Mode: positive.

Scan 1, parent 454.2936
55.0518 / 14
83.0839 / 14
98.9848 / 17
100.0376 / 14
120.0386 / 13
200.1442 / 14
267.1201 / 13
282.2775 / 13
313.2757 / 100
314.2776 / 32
Lipid: LPE 16:0 (C21H44NO7P, [M+H]+). Eluted at 16.6 min.
Fragment ions: 313.2757 C19H37O3+ (C2H8NO4P lost); 200.1442 C14H18N+; 98.9848 H4O4P+

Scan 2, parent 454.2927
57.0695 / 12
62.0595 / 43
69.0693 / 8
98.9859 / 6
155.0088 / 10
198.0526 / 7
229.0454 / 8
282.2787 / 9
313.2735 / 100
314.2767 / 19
LPE 16:0, C21H44NO7P, [M+H]+; lysophosphatidylethanolamine by its class-specific fragments. Eluted at 16.7 min.
Fragment ions: 313.2735 C19H37O3+ (C2H8NO4P lost); 282.2787 C18H36NO+ (C3H9O6P lost); 198.0526 C5H13NO5P+; 69.0693 C5H9+; 62.0595 C2H8NO+; 57.0695 C4H9+

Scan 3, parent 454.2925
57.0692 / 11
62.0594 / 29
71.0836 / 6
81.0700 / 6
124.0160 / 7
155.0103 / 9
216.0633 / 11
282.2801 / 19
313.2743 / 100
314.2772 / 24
Lipid: LPE 16:0 (C21H44NO7P, [M+H]+). Eluted at 16.7 min.
Fragment ions: 313.2743 C19H37O3+ (C2H8NO4P lost); 282.2801 C18H36NO+ (C3H9O6P lost); 216.0633 C5H15NO6P+; 155.0103 C3H8O5P+; 124.0160 C2H7NO3P+; 81.0700 C6H9+; 62.0594 C2H8NO+; 57.0692 C4H9+

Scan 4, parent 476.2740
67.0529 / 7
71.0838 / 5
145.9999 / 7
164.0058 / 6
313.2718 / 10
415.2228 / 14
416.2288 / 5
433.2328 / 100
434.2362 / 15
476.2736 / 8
[M+Na]+ of C21H44NO7P. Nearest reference: LPE 16:0; the fit is partial. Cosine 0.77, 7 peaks. Eluted at 16.7 min.
Fragment ions: 476.2736 C21H44NNaO7P+ (precursor); 433.2328 C19H39NaO7P+ (C2H5N lost); 415.2228 C19H37NaO6P+ (C2H7NO lost); 145.9999 C4H5NO3P+

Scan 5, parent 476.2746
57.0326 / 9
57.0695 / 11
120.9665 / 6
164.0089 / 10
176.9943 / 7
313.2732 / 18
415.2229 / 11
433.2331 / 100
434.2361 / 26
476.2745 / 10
Tentative: LPE 16:0 (C21H44NO7P, [M+Na]+). Belongs to lysophosphatidylethanolamine. Eluted at 16.7 min.
Fragment ions: 476.2745 C21H44NNaO7P+ (precursor); 433.2331 C19H39NaO7P+ (C2H5N lost); 415.2229 C19H37NaO6P+ (C2H7NO lost); 313.2732 C19H37O3+ (C2H7NNaO4P lost); 164.0089 C2H8NNaO4P+; 57.0695 C4H9+; 57.0326 C3H5O+

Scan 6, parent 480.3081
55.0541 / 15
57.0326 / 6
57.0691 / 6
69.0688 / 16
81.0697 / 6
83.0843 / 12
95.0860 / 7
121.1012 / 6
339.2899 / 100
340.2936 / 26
lysophosphatidylethanolamine; LPE 18:1; C23H46NO7P; [M+H]+. Eluted at 16.7 min.
Fragment ions: 339.2899 C21H39O3+ (C2H8NO4P lost); 121.1012 C9H13+; 95.0860 C7H11+; 81.0697 C6H9+; 57.0691 C4H9+; 57.0326 C3H5O+; 55.0541 C4H7+

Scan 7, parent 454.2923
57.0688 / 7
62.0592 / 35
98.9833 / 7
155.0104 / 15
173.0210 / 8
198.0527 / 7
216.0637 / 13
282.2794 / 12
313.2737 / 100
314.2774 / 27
[M+H]+ of LPE 16:0, C21H44NO7P (rule-based lipid annotation). The spectrum gives chain length, not branching or attachment site. Eluted at 16.7 min.
Fragment ions: 313.2737 C19H37O3+ (C2H8NO4P lost); 282.2794 C18H36NO+ (C3H9O6P lost); 216.0637 C5H15NO6P+; 198.0527 C5H13NO5P+; 173.0210 C3H10O6P+; 155.0104 C3H8O5P+; 98.9833 H4O4P+; 62.0592 C2H8NO+

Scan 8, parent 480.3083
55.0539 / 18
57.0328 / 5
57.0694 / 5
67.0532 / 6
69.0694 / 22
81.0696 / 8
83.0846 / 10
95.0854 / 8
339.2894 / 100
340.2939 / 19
Fragments are those of a lysophosphatidylethanolamine. Mass fits LPE 18:1, C23H46NO7P, as [M+H]+. Double-bond position and branching are not determined. Eluted at 16.7 min.
Fragment ions: 339.2894 C21H39O3+ (C2H8NO4P lost); 95.0854 C7H11+; 81.0696 C6H9+; 69.0694 C5H9+; 57.0694 C4H9+; 57.0328 C3H5O+; 55.0539 C4H7+

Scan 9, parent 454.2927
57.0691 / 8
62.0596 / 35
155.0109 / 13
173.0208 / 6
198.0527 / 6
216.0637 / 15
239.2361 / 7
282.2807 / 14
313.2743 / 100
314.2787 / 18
Level 3: LPE 16:0 | C21H44NO7P | [M+H]+. Eluted at 16.7 min.
Fragment ions: 313.2743 C19H37O3+ (C2H8NO4P lost); 282.2807 C18H36NO+ (C3H9O6P lost); 239.2361 C16H31O+; 216.0637 C5H15NO6P+; 198.0527 C5H13NO5P+; 173.0208 C3H10O6P+; 155.0109 C3H8O5P+; 62.0596 C2H8NO+; 57.0691 C4H9+

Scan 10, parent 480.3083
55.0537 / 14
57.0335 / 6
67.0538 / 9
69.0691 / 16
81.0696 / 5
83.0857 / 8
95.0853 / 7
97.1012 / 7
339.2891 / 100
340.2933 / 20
lysophosphatidylethanolamine; LPE 18:1; C23H46NO7P; [M+H]+. Eluted at 16.7 min.
Fragment ions: 339.2891 C21H39O3+ (C2H8NO4P lost); 97.1012 C7H13+; 95.0853 C7H11+; 83.0857 C6H11+; 81.0696 C6H9+; 69.0691 C5H9+; 67.0538 C5H7+; 57.0335 C3H5O+; 55.0537 C4H7+

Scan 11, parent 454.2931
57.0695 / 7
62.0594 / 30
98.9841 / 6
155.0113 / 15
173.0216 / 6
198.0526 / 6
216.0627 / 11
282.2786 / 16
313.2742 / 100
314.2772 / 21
[M+H]+ of LPE 16:0, C21H44NO7P (rule-based lipid annotation). Eluted at 16.7 min.
Fragment ions: 313.2742 C19H37O3+ (C2H8NO4P lost); 282.2786 C18H36NO+ (C3H9O6P lost); 216.0627 C5H15NO6P+; 198.0526 C5H13NO5P+; 173.0216 C3H10O6P+; 155.0113 C3H8O5P+; 98.9841 H4O4P+; 62.0594 C2H8NO+; 57.0695 C4H9+

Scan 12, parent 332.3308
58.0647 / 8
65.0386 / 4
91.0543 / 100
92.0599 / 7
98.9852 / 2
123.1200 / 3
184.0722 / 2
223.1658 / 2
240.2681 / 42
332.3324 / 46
Benzyl-dimethyl-tetradecylammonium, CCCCCCCCCCCCCC[N+](C)(C)Cc1ccccc1 or a close isomer (C23H42N, [M]+). Class: Benzene and substituted derivatives. Confidence 0.95. Eluted at 16.8 min.
Fragment ions: 332.3324 C23H42N+ (precursor); 240.2681 C16H34N+ (C7H8 lost); 91.0543 C7H7+; 58.0647 C3H8N+
Candidates for C23H42N [M]+, with the chance of each: Benzyl-dimethyl-tetradecylammonium, CCCCCCCCCCCCCC[N+](C)(C)Cc1ccccc1, p=95%; not listed, p=5%

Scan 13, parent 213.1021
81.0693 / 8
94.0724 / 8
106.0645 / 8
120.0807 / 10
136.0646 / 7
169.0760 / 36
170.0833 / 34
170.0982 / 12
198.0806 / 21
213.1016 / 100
C13H13N2O+; most likely C13H12N2O as [M+H]+. No structure assigned. Confidence 0.95. Eluted at 16.8 min.
Fragment ions: 213.1016 C13H13N2O+ (precursor); 170.0833 C11H10N2+•; 169.0760 C11H9N2+ (C2H4O lost); 120.0807 C8H10N+ (C5H3NO lost); 106.0645 C7H8N+ (C6H5NO lost); 81.0693 C6H9+ (C7H4N2O lost)
Candidates for C13H12N2O [M+H]+, with the chance of each: Harmine, COc1ccc2c(c1)[nH]c1c(C)nccc12, p=39%; 6-Methoxyharman, COc1ccc2[nH]c3c(C)nccc3c2c1, p=21%; not listed, p=40%

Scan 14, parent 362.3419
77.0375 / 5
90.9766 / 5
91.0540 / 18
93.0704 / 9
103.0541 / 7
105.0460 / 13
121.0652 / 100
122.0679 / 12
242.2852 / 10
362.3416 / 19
Ion formula C24H44NO+; adduct and structure open. Confidence 1.00. Eluted at 16.8 min.
Fragment ions: 362.3416 C24H44NO+ (precursor); 242.2852 C16H36N+ (C8H8O lost); 121.0652 C8H9O+; 103.0541 C8H7+; 93.0704 C7H9+; 91.0540 C7H7+

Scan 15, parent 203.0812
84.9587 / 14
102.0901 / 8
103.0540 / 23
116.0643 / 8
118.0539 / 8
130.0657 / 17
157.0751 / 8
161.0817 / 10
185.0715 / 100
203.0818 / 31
C11H11N2O2+; most likely C11H10N2O2 as [M+H]+. No structure assigned. Confidence 0.92. Eluted at 16.8 min.
Fragment ions: 203.0818 C11H11N2O2+ (precursor); 185.0715 C11H9N2O+ (H2O lost); 130.0657 C9H8N+ (C2H3NO2 lost); 103.0540 C8H7+ (C3H4N2O2 lost)
Candidates for C11H10N2O2 [M+H]+, with the chance of each: Vasicinone, O=c1c2ccccc2nc2n1CCC2O, p=39%; not listed, p=61%

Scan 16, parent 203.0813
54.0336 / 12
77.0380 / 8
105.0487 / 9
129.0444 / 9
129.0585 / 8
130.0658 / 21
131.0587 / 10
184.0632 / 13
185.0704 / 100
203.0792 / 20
Tentative: Vasicinone (C11H10N2O2, [M+H]+), O=c1c2ccccc2nc2n1CCC2O, or a close isomer. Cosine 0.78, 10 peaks. Eluted at 16.9 min.
Fragment ions: 185.0704 C11H9N2O+ (H2O lost); 184.0632 C11H8N2O+•; 130.0658 C9H8N+ (C2H3NO2 lost); 129.0444 C8H5N2+ (C3H6O2 lost); 77.0380 C6H5+ (C5H6N2O2 lost); 54.0336 C3H4N+ (C8H7NO2 lost)

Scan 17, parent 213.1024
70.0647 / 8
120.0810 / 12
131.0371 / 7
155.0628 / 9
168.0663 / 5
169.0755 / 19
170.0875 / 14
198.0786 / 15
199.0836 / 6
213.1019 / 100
C13H13N2O+; most likely C13H12N2O as [M+H]+. No structure assigned. Confidence 0.91. Eluted at 16.9 min.
Fragment ions: 213.1019 C13H13N2O+ (precursor); 198.0786 C12H10N2O+•; 169.0755 C11H9N2+ (C2H4O lost); 131.0371 C8H5NO+•; 120.0810 C8H10N+ (C5H3NO lost); 70.0647 C4H8N+ (C9H5NO lost)
Candidates for C13H12N2O [M+H]+, with the chance of each: Harmine, COc1ccc2c(c1)[nH]c1c(C)nccc12, p=39%; 6-Methoxyharman, COc1ccc2[nH]c3c(C)nccc3c2c1, p=14%; not listed, p=47%

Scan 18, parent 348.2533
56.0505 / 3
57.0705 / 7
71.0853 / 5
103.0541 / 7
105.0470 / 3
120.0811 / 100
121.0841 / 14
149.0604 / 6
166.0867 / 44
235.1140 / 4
Putatively N-Dodecanoylphenylalanine (C21H33NO3, [M+H]+): CCCCCCCCCCCC(=O)NC(Cc1ccccc1)C(=O)O Chain, branch and double-bond positions are not determined. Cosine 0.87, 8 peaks. Eluted at 17.0 min.
Fragment ions: 166.0867 C9H12NO2+ (C12H22O lost); 149.0604 C9H9O2+ (C12H25NO lost); 120.0811 C8H10N+; 103.0541 C8H7+

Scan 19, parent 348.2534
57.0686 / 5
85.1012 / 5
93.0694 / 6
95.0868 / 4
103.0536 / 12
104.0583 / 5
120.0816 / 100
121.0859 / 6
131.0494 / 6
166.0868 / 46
Formula C21H33NO3, ion [M+H]+. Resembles N-Dodecanoylphenylalanine (CCCCCCCCCCCC(=O)NC(Cc1ccccc1)C(=O)O) but not peak for peak; possibly an isomer. Chain isomers are possible. Eluted at 17.0 min.
Fragment ions: 166.0868 C9H12NO2+ (C12H22O lost); 131.0494 C9H7O+; 120.0816 C8H10N+; 103.0536 C8H7+; 85.1012 C6H13+

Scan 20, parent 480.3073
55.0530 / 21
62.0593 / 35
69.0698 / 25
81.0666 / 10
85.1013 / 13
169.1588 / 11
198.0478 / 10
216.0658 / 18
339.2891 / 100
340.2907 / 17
Ion formula C23H47NO7P+; adduct and structure open. Class: Glycerophospholipids. Confidence 0.98. Eluted at 17.0 min.
Fragment ions: 339.2891 C21H39O3+ (C2H8NO4P lost); 169.1588 C11H21O+; 85.1013 C6H13+; 69.0698 C5H9+; 62.0593 C2H8NO+

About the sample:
Source: Pseudomonas aeruginosa
Acquired on: timsTOF Pro
Extract: methanol
Time: grown to OD600 about 2
Method: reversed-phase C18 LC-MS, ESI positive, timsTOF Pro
Strain: isolate ZG316717
Material: bacterial cell pellet
Medium: LB medium
Title: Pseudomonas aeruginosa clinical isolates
